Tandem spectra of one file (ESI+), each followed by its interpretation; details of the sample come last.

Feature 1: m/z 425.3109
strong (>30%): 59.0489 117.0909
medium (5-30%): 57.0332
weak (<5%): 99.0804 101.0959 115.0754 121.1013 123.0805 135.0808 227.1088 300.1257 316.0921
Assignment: PPG (7), C21H44O8, [M+H]+, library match (level 2). SMILES CC(O)COC(C)COC(C)COC(C)COC(C)COC(C)COC(C)CO. Compound class: Organooxygen compounds. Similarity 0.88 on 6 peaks. Observed at 11.4 min.
Peaks:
- 57.0332: C3H5O+
- 59.0489: C3H7O+
- 99.0804: C6H11O+
- 115.0754: C6H11O2+
- 117.0909: C6H13O2+
- 123.0805: C8H11O+

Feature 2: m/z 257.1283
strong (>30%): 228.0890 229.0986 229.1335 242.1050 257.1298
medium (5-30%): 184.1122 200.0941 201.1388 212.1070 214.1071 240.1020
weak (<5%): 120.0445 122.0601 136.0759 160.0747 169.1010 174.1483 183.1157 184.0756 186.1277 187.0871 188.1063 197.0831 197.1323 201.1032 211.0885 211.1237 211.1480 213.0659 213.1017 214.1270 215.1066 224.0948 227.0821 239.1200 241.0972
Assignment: No annotation. Observed at 11.4 min.

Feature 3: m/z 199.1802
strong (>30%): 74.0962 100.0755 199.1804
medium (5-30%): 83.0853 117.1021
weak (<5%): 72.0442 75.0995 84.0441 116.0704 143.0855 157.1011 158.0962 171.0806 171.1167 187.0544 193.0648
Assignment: C11H23N2O+; most likely C11H22N2O as [M+H]+. No structure assigned. Class: Organic carbonic acids and derivatives. Estimated probability 0.95. Observed at 11.5 min.
Peaks:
- 74.0962: C4H12N+
- 83.0853: C6H11+
- 100.0755: C5H10NO+ (C6H13N lost)
- 117.1021: C5H13N2O+ (C6H10 lost)
- 199.1804: precursor
Possible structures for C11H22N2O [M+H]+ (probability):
- 3-cyclohexyl-1,1-diethylurea, CCN(CC)C(=O)NC1CCCCC1, p=0.20
- something else, p=0.80

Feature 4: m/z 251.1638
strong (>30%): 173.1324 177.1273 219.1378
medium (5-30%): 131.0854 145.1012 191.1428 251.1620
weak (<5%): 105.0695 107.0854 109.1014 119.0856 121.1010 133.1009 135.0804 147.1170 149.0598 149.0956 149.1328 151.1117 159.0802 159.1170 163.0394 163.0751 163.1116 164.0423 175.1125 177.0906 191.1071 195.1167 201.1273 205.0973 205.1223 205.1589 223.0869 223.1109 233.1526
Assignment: Composition C15H23O3+; not identified further. Estimated probability 1.00. Observed at 11.5 min.
Peaks:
- 131.0854: C10H11+
- 145.1012: C11H13+
- 173.1324: C13H17+ (C2H6O3 lost)
- 177.1273: C12H17O+ (C3H6O2 lost)
- 191.1428: C13H19O+ (C2H4O2 lost)
- 219.1378: C14H19O2+ (CH4O lost)
- 251.1620: precursor

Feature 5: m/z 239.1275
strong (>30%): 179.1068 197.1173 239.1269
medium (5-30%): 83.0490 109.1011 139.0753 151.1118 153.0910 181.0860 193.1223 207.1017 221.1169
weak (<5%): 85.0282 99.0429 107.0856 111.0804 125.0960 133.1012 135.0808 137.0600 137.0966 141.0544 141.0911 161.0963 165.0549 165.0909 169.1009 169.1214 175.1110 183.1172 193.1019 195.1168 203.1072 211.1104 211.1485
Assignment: C13H19O4+; most likely C13H18O4 as [M+H]+. No structure assigned. Estimated probability 0.93. Observed at 11.5 min.
Peaks:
- 83.0490: C5H7O+
- 109.1011: C8H13+
- 139.0753: C8H11O2+
- 151.1118: C10H15O+ (C3H4O3 lost)
- 153.0910: C9H13O2+ (C4H6O2 lost)
- 179.1068: C11H15O2+ (C2H4O2 lost)
- 181.0860: C10H13O3+ (C3H6O lost)
- 193.1223: C12H17O2+ (CH2O2 lost)
- 197.1173: C11H17O3+ (C2H2O lost)
- 207.1017: C12H15O3+ (CH4O lost)
- 221.1169: C13H17O3+ (H2O lost)
- 239.1269: precursor

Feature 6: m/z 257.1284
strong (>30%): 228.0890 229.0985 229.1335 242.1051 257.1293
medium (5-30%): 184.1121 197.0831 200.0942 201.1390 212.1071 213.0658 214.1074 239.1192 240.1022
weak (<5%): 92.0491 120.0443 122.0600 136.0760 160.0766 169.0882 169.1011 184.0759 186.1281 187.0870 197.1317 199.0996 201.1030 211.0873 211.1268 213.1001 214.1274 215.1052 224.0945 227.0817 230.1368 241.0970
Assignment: Composition C15H17N2O2+; not identified further. Estimated probability 1.00. Observed at 11.6 min.
Peaks:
- 184.1121: C13H14N+ (C2H3NO2 lost)
- 201.1030: C12H13N2O+ (C3H4O lost)
- 201.1390: C13H17N2+ (C2O2 lost)
- 212.1071: C14H14NO+ (CH3NO lost)
- 213.0658: C12H9N2O2+ (C3H8 lost)
- 227.0817: C13H11N2O2+ (C2H6 lost)
- 228.0890: C13H12N2O2+•
- 229.1335: C14H17N2O+ (CO lost)
- 240.1022: C15H14NO2+ (NH3 lost)
- 241.0970: C14H13N2O2+ (CH4 lost)
- 242.1051: C14H14N2O2+•
- 257.1293: precursor

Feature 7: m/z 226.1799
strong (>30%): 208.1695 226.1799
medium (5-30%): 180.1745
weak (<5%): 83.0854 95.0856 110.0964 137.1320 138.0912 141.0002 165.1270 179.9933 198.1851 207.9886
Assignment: C13H24NO2+; most likely C13H23NO2 as [M+H]+. No structure assigned. Estimated probability 0.86. Observed at 11.7 min.
Peaks:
- 138.0912: C8H12NO+ (C5H12O lost)
- 180.1745: C12H22N+ (CH2O2 lost)
- 198.1851: C12H24NO+ (CO lost)
- 208.1695: C13H22NO+ (H2O lost)
- 226.1799: precursor

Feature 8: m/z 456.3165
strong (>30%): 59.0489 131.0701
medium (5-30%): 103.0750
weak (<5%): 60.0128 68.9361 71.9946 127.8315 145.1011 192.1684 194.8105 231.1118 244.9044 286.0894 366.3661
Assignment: C21H46NO9+; most likely C21H42O9 as [M+NH4]+. No structure assigned. Estimated probability 0.97. Observed at 11.7 min.
Peaks:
- 59.0489: C3H7O+
- 103.0750: C5H11O2+
- 131.0701: C6H11O3+
Possible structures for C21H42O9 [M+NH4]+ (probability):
- CC(O)COC(C)COC(C)COC(C)COC(C)COC(C)COC(C)C(=O)O (in silico), p=0.15
- CC(O)COC(C)COC(C)COC(C)COC(C)COC(C)COCCC(=O)O, p=0.05
- something else, p=0.80

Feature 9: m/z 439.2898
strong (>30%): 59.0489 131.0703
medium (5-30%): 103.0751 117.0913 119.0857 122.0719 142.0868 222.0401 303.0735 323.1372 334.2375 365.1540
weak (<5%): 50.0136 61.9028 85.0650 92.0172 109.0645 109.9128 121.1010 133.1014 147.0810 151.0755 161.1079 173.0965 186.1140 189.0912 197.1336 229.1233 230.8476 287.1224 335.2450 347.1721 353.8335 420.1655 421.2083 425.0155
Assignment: C21H43O9+; most likely C21H42O9 as [M+H]+. No structure assigned. Class: Organooxygen compounds. Estimated probability 0.92. Observed at 11.7 min.
Peaks:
- 59.0489: C3H7O+
- 103.0751: C5H11O2+
- 117.0913: C6H13O2+
- 119.0857: C9H11+
- 131.0703: C6H11O3+
- 151.0755: C9H11O2+
Possible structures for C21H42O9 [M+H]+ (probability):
- CC(O)COC(C)COC(C)COC(C)COC(C)COC(C)COC(C)C(=O)O (in silico), p=0.17
- CC(O)COC(C)COC(C)COC(C)COC(C)COC(C)COCCC(=O)O, p=0.08
- something else, p=0.75

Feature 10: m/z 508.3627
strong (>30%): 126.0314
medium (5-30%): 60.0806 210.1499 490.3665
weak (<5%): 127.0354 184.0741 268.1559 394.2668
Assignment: No annotation. Observed at 11.9 min.

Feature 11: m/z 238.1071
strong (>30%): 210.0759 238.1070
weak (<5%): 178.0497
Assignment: Composition C12H16NO4+; not identified further. Estimated probability 1.00. Observed at 11.9 min.
Peaks:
- 210.0759: C10H12NO4+ (C2H4 lost)
- 238.1070: precursor
Possible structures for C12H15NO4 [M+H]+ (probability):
- 5-O-ethyl 3-O-methyl 2,6-dimethylpyridine-3,5-dicarboxylate, CCOC(=O)c1cc(C(=O)OC)c(C)nc1C, p=0.21
- something else, p=0.79

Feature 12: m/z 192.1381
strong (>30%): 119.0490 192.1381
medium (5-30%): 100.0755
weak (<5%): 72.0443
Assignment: Composition C12H18NO+; not identified further. Class: Benzene and substituted derivatives. Estimated probability 1.00. Observed at 12.0 min.
Peaks:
- 100.0755: C5H10NO+ (C7H8 lost)
- 119.0490: C8H7O+ (C4H11N lost)
- 192.1381: precursor

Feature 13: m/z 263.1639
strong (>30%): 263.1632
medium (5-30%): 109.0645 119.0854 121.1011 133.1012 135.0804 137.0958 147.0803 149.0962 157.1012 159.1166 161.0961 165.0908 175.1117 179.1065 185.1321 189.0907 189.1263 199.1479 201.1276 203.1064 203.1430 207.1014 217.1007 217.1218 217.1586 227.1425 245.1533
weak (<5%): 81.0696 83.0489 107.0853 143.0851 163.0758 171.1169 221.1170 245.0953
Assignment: Composition C16H23O3+; not identified further. Estimated probability 1.00. Observed at 12.1 min.
Peaks:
- 81.0696: C6H9+
- 83.0489: C5H7O+
- 107.0853: C8H11+
- 109.0645: C7H9O+
- 119.0854: C9H11+
- 121.1011: C9H13+
- 133.1012: C10H13+
- 135.0804: C9H11O+
- 137.0958: C9H13O+
- 143.0851: C11H11+
- 147.0803: C10H11O+
- 149.0962: C10H13O+
- 157.1012: C12H13+
- 159.1166: C12H15+
- 161.0961: C11H13O+
- 163.0758: C10H11O2+
- 165.0908: C10H13O2+ (C6H10O lost)
- 171.1169: C13H15+ (C3H8O3 lost)
- 175.1117: C12H15O+ (C4H8O2 lost)
- 179.1065: C11H15O2+ (C5H8O lost)
- 185.1321: C14H17+ (C2H6O3 lost)
- 189.0907: C12H13O2+ (C4H10O lost)
- 189.1263: C13H17O+ (C3H6O2 lost)
- 199.1479: C15H19+ (CH2O2 + H2O lost)
- 201.1276: C14H17O+ (C2H6O2 lost)
- 203.1064: C13H15O2+ (C3H8O lost)
- 203.1430: C14H19O+ (C2H4O2 lost)
- 207.1014: C12H15O3+ (C4H8 lost)
- 217.1218: C14H17O2+ (C2H6O lost)
- 217.1586: C15H21O+ (CH2O2 lost)
- 221.1170: C13H17O3+ (C3H6 lost)
- 227.1425: C16H19O+ (2 H2O lost)
- 245.1533: C16H21O2+ (H2O lost)
- 263.1632: precursor

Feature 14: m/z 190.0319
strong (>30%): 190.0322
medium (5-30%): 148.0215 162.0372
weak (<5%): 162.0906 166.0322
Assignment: Composition C10H8NOS+; not identified further. Estimated probability 0.99. Observed at 12.1 min.
Peaks:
- 148.0215: C8H6NS+ (C2H2O lost)
- 162.0372: C9H8NS+ (CO lost)
- 190.0322: precursor
Possible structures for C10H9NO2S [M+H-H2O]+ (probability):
- 3-(1,3-benzothiazol-2-yl)propanoic acid, O=C(O)CCc1nc2ccccc2s1, p=0.37
- something else, p=0.63

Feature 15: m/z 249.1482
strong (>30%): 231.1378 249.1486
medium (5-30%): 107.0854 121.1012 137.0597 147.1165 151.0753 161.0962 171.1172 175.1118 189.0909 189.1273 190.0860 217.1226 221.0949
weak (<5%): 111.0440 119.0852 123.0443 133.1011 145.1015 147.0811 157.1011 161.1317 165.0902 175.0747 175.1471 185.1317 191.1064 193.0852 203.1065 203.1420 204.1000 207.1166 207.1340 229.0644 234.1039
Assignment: Composition C15H21O3+; not identified further. Estimated probability 1.00. Observed at 12.2 min.
Peaks:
- 107.0854: C8H11+
- 111.0440: C6H7O2+
- 119.0852: C9H11+
- 121.1012: C9H13+
- 123.0443: C7H7O2+
- 133.1011: C10H13+
- 137.0597: C8H9O2+
- 145.1015: C11H13+
- 147.0811: C10H11O+
- 147.1165: C11H15+
- 151.0753: C9H11O2+ (C6H10O lost)
- 157.1011: C12H13+ (C3H8O3 lost)
- 161.0962: C11H13O+ (C4H8O2 lost)
- 161.1317: C12H17+ (C3H4O3 lost)
- 165.0902: C10H13O2+ (C5H8O lost)
- 171.1172: C13H15+ (C2H6O3 lost)
- 175.0747: C11H11O2+ (C4H10O lost)
- 175.1118: C12H15O+ (C3H6O2 lost)
- 175.1471: C13H19+ (C2H2O3 lost)
- 185.1317: C14H17+ (CH2O2 + H2O lost)
- 189.0909: C12H13O2+ (C3H8O lost)
- 189.1273: C13H17O+ (C2H4O2 lost)
- 191.1064: C12H15O2+ (C3H6O lost)
- 193.0852: C11H13O3+ (C4H8 lost)
- 203.1065: C13H15O2+ (C2H6O lost)
- 203.1420: C14H19O+ (CH2O2 lost)
- 217.1226: C14H17O2+ (CH4O lost)
- 231.1378: C15H19O2+ (H2O lost)
- 249.1486: precursor

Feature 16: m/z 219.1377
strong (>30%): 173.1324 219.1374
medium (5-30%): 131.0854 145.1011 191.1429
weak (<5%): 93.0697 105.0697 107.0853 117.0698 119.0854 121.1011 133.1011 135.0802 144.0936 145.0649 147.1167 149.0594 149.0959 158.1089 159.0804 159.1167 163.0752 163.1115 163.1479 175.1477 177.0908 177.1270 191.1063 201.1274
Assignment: Composition C14H19O2+; not identified further. Estimated probability 1.00. Observed at 12.3 min.
Peaks:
- 119.0854: C9H11+
- 131.0854: C10H11+ (C4H8O2 lost)
- 145.1011: C11H13+ (C3H6O2 lost)
- 173.1324: C13H17+ (CH2O2 lost)
- 177.0908: C11H13O2+ (C3H6 lost)
- 191.1429: C13H19O+ (CO lost)
- 201.1274: C14H17O+ (H2O lost)
- 219.1374: precursor

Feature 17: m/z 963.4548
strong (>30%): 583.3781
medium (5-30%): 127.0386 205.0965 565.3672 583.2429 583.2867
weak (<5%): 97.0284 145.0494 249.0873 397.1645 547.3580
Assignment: No confident match or formula. Observed at 12.3 min.

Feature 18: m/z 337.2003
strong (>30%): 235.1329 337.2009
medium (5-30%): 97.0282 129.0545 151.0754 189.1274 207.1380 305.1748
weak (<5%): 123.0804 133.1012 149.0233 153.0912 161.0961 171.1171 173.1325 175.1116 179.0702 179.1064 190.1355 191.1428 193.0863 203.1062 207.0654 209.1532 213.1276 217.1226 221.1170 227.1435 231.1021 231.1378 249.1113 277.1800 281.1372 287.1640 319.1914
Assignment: Composition C19H29O5+; not identified further. Estimated probability 1.00. Observed at 12.4 min.
Peaks:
- 97.0282: C5H5O2+
- 129.0545: C6H9O3+
- 151.0754: C9H11O2+
- 189.1274: C13H17O+
- 207.1380: C13H19O2+
- 235.1329: C14H19O3+
- 305.1748: C18H25O4+ (CH4O lost)
- 337.2009: precursor

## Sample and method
Source given for the study: environmental samples
MS platform: Q Exactive
Preparation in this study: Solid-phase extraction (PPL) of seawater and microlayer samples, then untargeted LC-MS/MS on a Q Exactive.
Setting: seaspray mesocosm
Material: total organic matter
Extract: solid-phase extraction (PPL)
Data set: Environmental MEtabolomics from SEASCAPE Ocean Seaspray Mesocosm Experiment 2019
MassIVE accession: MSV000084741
